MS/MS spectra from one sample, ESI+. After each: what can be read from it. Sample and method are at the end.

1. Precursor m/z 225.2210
(55.0550,7) "C4H7+"
(57.0707,28) "C4H9+"
(67.0549,10) "C5H7+"
(69.0706,11) "C5H9+"
(71.0499,3)
(71.0862,3)
(73.0654,6) "C4H9O+"
(81.0341,5)
(81.0705,21) "C6H9+"
(83.0861,7) "C6H11+"
(85.1017,100) "C6H13+"
(95.0860,35) "C7H11+"
(97.1016,13) "C7H13+"
(109.0287,8)
(109.1015,22) "C8H13+"
(111.1171,5) "C8H15+"
(113.0964,94) "C7H13O+"
(123.1170,15) "C9H15+"
(137.1324,5) "C10H17+ (C5H12O lost)"
(141.1273,5) "C9H17O+ (C6H12 lost)"
(207.2107,10) "C15H27+ (H2O lost)"
(225.2213,18) "precursor"
-> Ion formula C15H29O+; adduct and structure open. RT 323 s.

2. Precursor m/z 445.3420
(81.0704,4)
(82.0656,21) "C5H8N+"
(84.0813,100) "C5H10N+"
(95.0858,4)
(124.0761,3)
(130.0865,3)
(364.2982,8)
(381.3262,45) "C26H41N2+ (CH2O2 + H2O lost)"
(399.3374,38) "C26H43N2O+ (CH2O2 lost)"
(445.3444,31) "precursor"
-> Ion formula C27H45N2O3+; adduct and structure open. RT 304 s.

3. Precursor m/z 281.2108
(55.0550,29) "C4H7+"
(67.0549,61) "C5H7+"
(69.0705,40) "C5H9+"
(79.0549,29) "C6H7+"
(81.0704,92) "C6H9+"
(83.0497,79) "C5H7O+"
(83.0861,36) "C6H11+"
(91.0548,32) "C7H7+"
(93.0703,46) "C7H9+"
(95.0859,100) "C7H11+"
(107.0858,30) "C8H11+"
(109.1015,64) "C8H13+"
(111.0444,36) "C6H7O2+"
(119.0857,45) "C9H11+"
(121.1014,42) "C9H13+"
(133.1012,58) "C10H13+"
(135.1167,33) "C10H15+"
(147.1167,32) "C11H15+"
(165.1638,63) "C12H21+"
(217.1947,32) "C16H25+ (CH2O2 + H2O lost)"
(263.2004,34) "C17H27O2+ (H2O lost)"
(281.2091,47) "precursor"
-> Ion formula C17H29O3+; adduct and structure open. RT 328 s.

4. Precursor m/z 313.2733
(55.0550,30) "C4H7+"
(57.0706,41) "C4H9+"
(67.0549,51) "C5H7+"
(69.0706,59) "C5H9+"
(79.0548,41) "C6H7+"
(81.0704,96) "C6H9+"
(83.0861,63) "C6H11+"
(85.0289,85)
(87.0446,34)
(93.0703,40) "C7H9+"
(95.0860,100) "C7H11+"
(97.1016,52) "C7H13+"
(107.0858,47) "C8H11+"
(109.1015,53) "C8H13+"
(113.0599,70)
(119.0857,31) "C9H11+"
(121.1013,54) "C9H13+"
(133.1012,38) "C10H13+"
(135.1168,34) "C10H15+"
(259.2418,31) "C19H31+ (3 H2O lost)"
(277.2523,47) "C19H33O+ (2 H2O lost)"
(295.2629,60) "C19H35O2+ (H2O lost)"
-> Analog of FA 18:2;O; mass difference +16.0313, +CH4. That gives C19H36O3 ([M+H]+). The link is tentative. RT 329 s.

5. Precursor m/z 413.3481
(60.0563,3)
(70.0658,17) "C4H8N+"
(71.0496,2) "C4H7O+"
(71.0863,4) "C5H11+"
(72.0812,2) "C4H10N+"
(85.1017,3) "C6H13+"
(95.0858,4) "C7H11+"
(109.1018,2) "C8H13+"
(112.0870,8) "C5H10N3+"
(113.0712,3) "C5H9N2O+"
(114.1027,2) "C5H12N3+"
(115.0867,7) "C5H11N2O+"
(116.0709,14) "C5H10NO2+"
(156.9727,2)
(158.0925,30) "C6H12N3O2+"
(175.1191,14) "C6H15N4O2+"
(296.8072,2)
(353.3196,3)
(354.3001,11) "C21H40NO3+ (CH5N3 lost)"
(390.1620,3)
(396.3232,8) "C22H42N3O3+ (NH3 lost)"
(413.3484,100) "precursor"
-> [M+H]+, C22H44N4O3, CCCCCCCCCCCCCCCC(=O)NC(CCCN=C(N)N)C(=O)O, C16:0 N-Acyl Arginine [level 2] Branching and double-bond position are not determined by this spectrum. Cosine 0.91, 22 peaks. RT 304 s.

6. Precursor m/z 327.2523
(67.0550,40) "C5H7+"
(69.0706,17) "C5H9+"
(71.0497,11) "C4H7O+"
(77.0059,8)
(79.0548,11) "C6H7+"
(81.0704,79) "C6H9+"
(83.0861,18) "C6H11+"
(93.0702,23) "C7H9+"
(95.0163,25)
(95.0860,100) "C7H11+"
(107.0859,23) "C8H11+"
(109.1014,58) "C8H13+"
(116.9860,8)
(121.1012,25) "C9H13+"
(123.1170,20) "C9H15+"
(135.1169,49) "C10H15+"
(149.1325,50) "C11H17+"
(172.1114,18)
(175.1485,11) "C13H19+"
(177.0914,8) "C11H13O2+"
(306.2305,8)
(309.1503,12)
-> C19H35O4+; most likely C19H34O4 as [M+H]+. No structure assigned. RT 312 s.
Ranked candidates for C19H34O4 [M+H]+: Avocadyne Acetate, C#CCCCCCCCCCCCC(O)CC(O)COC(C)=O (30%); 1,2-dihydroxyheptadec-16-yn-4-yl acetate, C#CCCCCCCCCCCCC(CC(O)CO)OC(C)=O (5%); not listed (65%)

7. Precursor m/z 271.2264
(57.0707,32) "C4H9+"
(67.0550,18) "C5H7+"
(69.0706,46) "C5H9+"
(81.0704,43) "C6H9+"
(83.0862,29) "C6H11+"
(85.1017,100) "C6H13+"
(95.0860,63) "C7H11+"
(97.0290,16)
(97.1016,34) "C7H13+"
(107.0859,29) "C8H11+"
(109.1014,33) "C8H13+"
(111.1172,22)
(113.0963,97) "C7H13O+"
(121.1015,20) "C9H13+"
(123.1171,21) "C9H15+"
(133.1013,25) "C10H13+"
(135.1172,16) "C10H15+"
(147.1170,20) "C11H15+"
(161.1328,23)
(217.1950,38) "C16H25+ (3 H2O lost)"
(235.2061,17) "C16H27O+ (2 H2O lost)"
(271.2253,30) "precursor"
-> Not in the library, but it fragments like FA 18:1;O2 offset by -44.0262 = -C2H4O. That gives C16H30O3 ([M+H]+). The scaffold is a hypothesis. RT 323 s.

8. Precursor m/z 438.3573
(142.0863,4) "C7H12NO2+"
(154.1225,9) "C9H16NO+"
(160.0968,11) "C7H14NO3+"
(196.1331,96) "C11H18NO2+"
(214.1436,100) "C11H20NO3+"
(438.3573,36) "precursor"
-> Best ion formula, uncertain: C26H48NO4+. RT 309 s.

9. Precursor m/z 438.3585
(72.0814,8)
(86.0970,7) "C5H12N+"
(114.0916,50) "C6H12NO+"
(132.1020,11) "C6H14NO2+"
(160.0968,100) "C7H14NO3+"
-> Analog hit: FA 19:1 amide of leucine | [M+H]+ | delta +27.9949 | +CO. Ion C26H48NO4+, neutral C26H47NO4. The link is tentative. RT 329 s.

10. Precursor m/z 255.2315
(55.0550,39) "C4H7+"
(57.0707,73) "C4H9+"
(67.0549,31) "C5H7+"
(69.0706,100) "C5H9+"
(71.0862,52) "C5H11+"
(81.0705,67) "C6H9+"
(83.0861,88) "C6H11+"
(85.1017,31) "C6H13+"
(93.0704,28) "C7H9+"
(95.0860,66) "C7H11+"
(97.0652,29) "C6H9O+"
(97.1016,69) "C7H13+"
(107.0859,40) "C8H11+"
(109.1015,41) "C8H13+"
(111.0807,26) "C7H11O+"
(121.1013,49) "C9H13+"
(125.0962,25) "C8H13O+"
(135.1168,60) "C10H15+"
(149.1324,54)
(163.1481,37)
(219.2106,78) "C16H27+ (2 H2O lost)"
(237.2213,43) "C16H29O+ (H2O lost)"
-> Ion formula C16H31O2+; adduct and structure open. RT 314 s.

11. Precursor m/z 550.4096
(67.0550,5) "C5H7+"
(81.0705,6) "C6H9+"
(93.0703,3)
(95.0860,7) "C7H11+"
(107.0860,3)
(109.1014,3)
(121.1014,7) "C9H13+"
(135.1169,5) "C10H15+"
(138.1277,7) "C9H16N+"
(154.1227,23) "C9H16NO+"
(166.1227,29) "C10H16NO+"
(192.1383,7) "C12H18NO+"
(390.3365,100) "C25H44NO2+"
(550.4104,20) "precursor"
-> Ion formula C32H56NO6+; adduct and structure open. RT 319 s.

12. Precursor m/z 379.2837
(67.0549,65) "C5H7+"
(79.0548,15) "C6H7+"
(81.0340,25) "C5H5O+"
(81.0704,100) "C6H9+"
(93.0703,22) "C7H9+"
(95.0496,13) "C6H7O+"
(95.0859,92) "C7H11+"
(105.0702,13) "C8H9+"
(107.0858,20) "C8H11+"
(109.1014,51) "C8H13+"
(113.0599,17) "C6H9O2+"
(119.0856,16) "C9H11+"
(121.1012,26) "C9H13+"
(123.1169,34) "C9H15+"
(131.0855,16) "C10H11+"
(133.1011,20) "C10H13+"
(135.1167,18) "C10H15+"
(137.1324,17) "C10H17+"
(145.1010,16) "C11H13+"
(147.1167,14) "C11H15+"
(149.1323,13) "C11H17+"
(301.2521,50) "C21H33O+ (C2H6O3 lost)"
-> Ion formula C23H39O4+; adduct and structure open. RT 323 s.

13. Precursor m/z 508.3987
(66.8881,4)
(67.0549,8) "C5H7+"
(81.0343,5) "C5H5O+"
(81.0703,7) "C6H9+"
(93.0700,6) "C7H9+"
(95.0859,19) "C7H11+"
(109.1017,5) "C8H13+"
(119.0197,5)
(119.0853,6) "C9H11+"
(137.0959,7) "C9H13O+"
(154.1225,31) "C9H16NO+"
(166.1223,13) "C10H16NO+"
(196.1331,32) "C11H18NO2+"
(214.1437,29) "C11H20NO3+"
(229.0059,5)
(229.1569,7)
(296.2586,7) "C18H34NO2+"
(301.8971,7)
(336.2907,13) "C21H38NO2+"
(390.3368,21) "C25H44NO2+"
(490.3873,19)
(508.4000,100) "precursor"
-> Best ion formula, uncertain: C30H54NO5+. RT 322 s.

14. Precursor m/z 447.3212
(55.0550,1) "C4H7+"
(67.0548,3) "C5H7+"
(69.0705,3) "C5H9+"
(79.0549,1)
(81.0453,12) "C4H5N2+"
(81.0704,3) "C6H9+"
(83.0610,5) "C4H7N2+"
(85.0289,2) "C4H5O2+"
(93.0704,1)
(95.0608,1)
(95.0859,3) "C7H11+"
(107.0860,1)
(109.1016,2) "C8H13+"
(127.0503,21) "C5H7N2O2+"
(154.1223,1)
(168.0328,3)
(169.0355,1)
(343.2741,2) "C22H35N2O+"
(383.3028,2)
(401.3164,30) "C25H41N2O2+ (CH2O2 lost)"
(429.3108,1) "C26H41N2O3+ (H2O lost)"
(447.3214,100) "precursor"
-> Ion formula C26H43N2O4+; adduct and structure open. RT 309 s.

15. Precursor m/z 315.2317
(60.0450,17)
(67.0548,13) "C5H7+"
(71.0862,26) "C5H11+"
(79.0548,12) "C6H7+"
(81.0341,29) "C5H5O+"
(81.0705,22) "C6H9+"
(91.0547,16) "C7H7+"
(93.0704,18) "C7H9+"
(95.0860,23) "C7H11+"
(99.0808,26) "C6H11O+"
(105.0702,13) "C8H9+"
(107.0856,12) "C8H11+"
(119.0859,13) "C9H11+"
(121.0647,11) "C8H9O+"
(121.1013,11) "C9H13+"
(131.0856,16) "C10H11+"
(133.1013,17) "C10H13+"
(147.1167,14) "C11H15+"
(185.1323,11) "C14H17+"
(269.2255,14)
(297.2204,11)
(315.2311,100) "precursor"
-> Ion formula C21H31O2+; adduct and structure open. RT 318 s.

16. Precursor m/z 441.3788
(57.0706,4) "C4H9+"
(60.0564,4)
(70.0658,19) "C4H8N+"
(71.0861,3) "C5H11+"
(85.1017,3) "C6H13+"
(95.0861,3) "C7H11+"
(109.1018,3) "C8H13+"
(112.0873,11) "C5H10N3+"
(113.0716,2) "C5H9N2O+"
(114.1026,2) "C5H12N3+"
(115.0869,7) "C5H11N2O+"
(116.0709,12) "C5H10NO2+"
(158.0925,31) "C6H12N3O2+"
(175.1189,17) "C6H15N4O2+"
(196.1339,3)
(197.1368,2)
(214.1442,4)
(215.1472,2)
(381.3437,2)
(382.3329,7) "C23H44NO3+ (CH5N3 lost)"
(424.3533,8) "C24H46N3O3+ (NH3 lost)"
(441.3800,100) "precursor"
-> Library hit: C(CCCCCCCCCCCC)CCCCC(=O)NC(CCCN=C(N)N)C(=O)O; C24H48N4O3; [M+H]+. Chain isomers are possible. RT 327 s.

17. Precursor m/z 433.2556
(81.0703,1) "C6H9+"
(95.0860,1) "C7H11+"
(113.0345,1)
(116.0710,1)
(125.0209,1) "C4H6NaO3+"
(139.0502,1)
(145.0603,1)
(149.1314,1)
(159.1154,1)
(221.0781,1) "C10H14NaO4+"
(331.2238,12) "C19H32NaO3+"
(345.1677,1) "C18H26NaO5+ (C5H12O lost)"
(355.2233,5)
(373.2344,12) "C21H34NaO4+ (C2H4O2 lost)"
(373.2779,1)
(397.3114,2)
(415.3201,1)
(433.2558,100) "precursor"
-> C23H38NaO6+; most likely C23H38O6 as [M+Na]+. No structure assigned. RT 316 s.

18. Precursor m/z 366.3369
(55.0547,3) "C4H7+"
(67.0549,5) "C5H7+"
(69.0706,4) "C5H9+"
(81.0704,7) "C6H9+"
(95.0859,9) "C7H11+"
(98.9755,2)
(109.1015,4) "C8H13+"
(116.9866,3)
(124.0068,6)
(138.1277,10) "C9H16N+"
(154.1229,6) "C9H16NO+"
(166.0535,3)
(166.1227,63) "C10H16NO+"
(192.2176,2)
(212.2376,4) "C14H30N+"
(220.9818,2)
(222.1584,2)
(346.2269,5)
(348.2593,10)
(348.3259,35) "C23H42NO+ (H2O lost)"
(350.2473,2)
(366.3369,100) "precursor"
-> Ion formula C23H44NO2+; adduct and structure open. RT 306 s.

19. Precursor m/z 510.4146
(81.0704,4)
(95.0859,5) "C7H11+"
(109.1014,4)
(138.1277,6) "C9H16N+"
(154.1225,22) "C9H16NO+"
(166.1226,32) "C10H16NO+"
(192.1382,5) "C12H18NO+"
(374.3415,7) "C25H44NO+"
(392.3519,100) "C25H46NO2+"
(510.4149,24) "precursor"
-> Ion formula C30H56NO5+; adduct and structure open. RT 312 s.

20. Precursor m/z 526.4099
(138.1277,6) "C9H16N+"
(154.1225,6) "C9H16NO+"
(166.1226,45) "C10H16NO+"
(212.2370,4)
(348.3258,36) "C23H42NO+"
(366.3364,100) "C23H44NO2+"
(526.4101,21) "precursor"
-> Best ion formula, uncertain: C30H56NO6+. RT 319 s.

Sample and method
Species: Homo sapiens
MS platform: Q Exactive
Study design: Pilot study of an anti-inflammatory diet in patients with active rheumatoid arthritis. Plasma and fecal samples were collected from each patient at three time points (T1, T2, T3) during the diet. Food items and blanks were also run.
Material: feces
Time: visit T3
Treatment: anti-inflammatory diet
Method: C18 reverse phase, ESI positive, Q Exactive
Clinical group: rheumatoid arthritis
Extract: methanol-water (1:1)
Dataset: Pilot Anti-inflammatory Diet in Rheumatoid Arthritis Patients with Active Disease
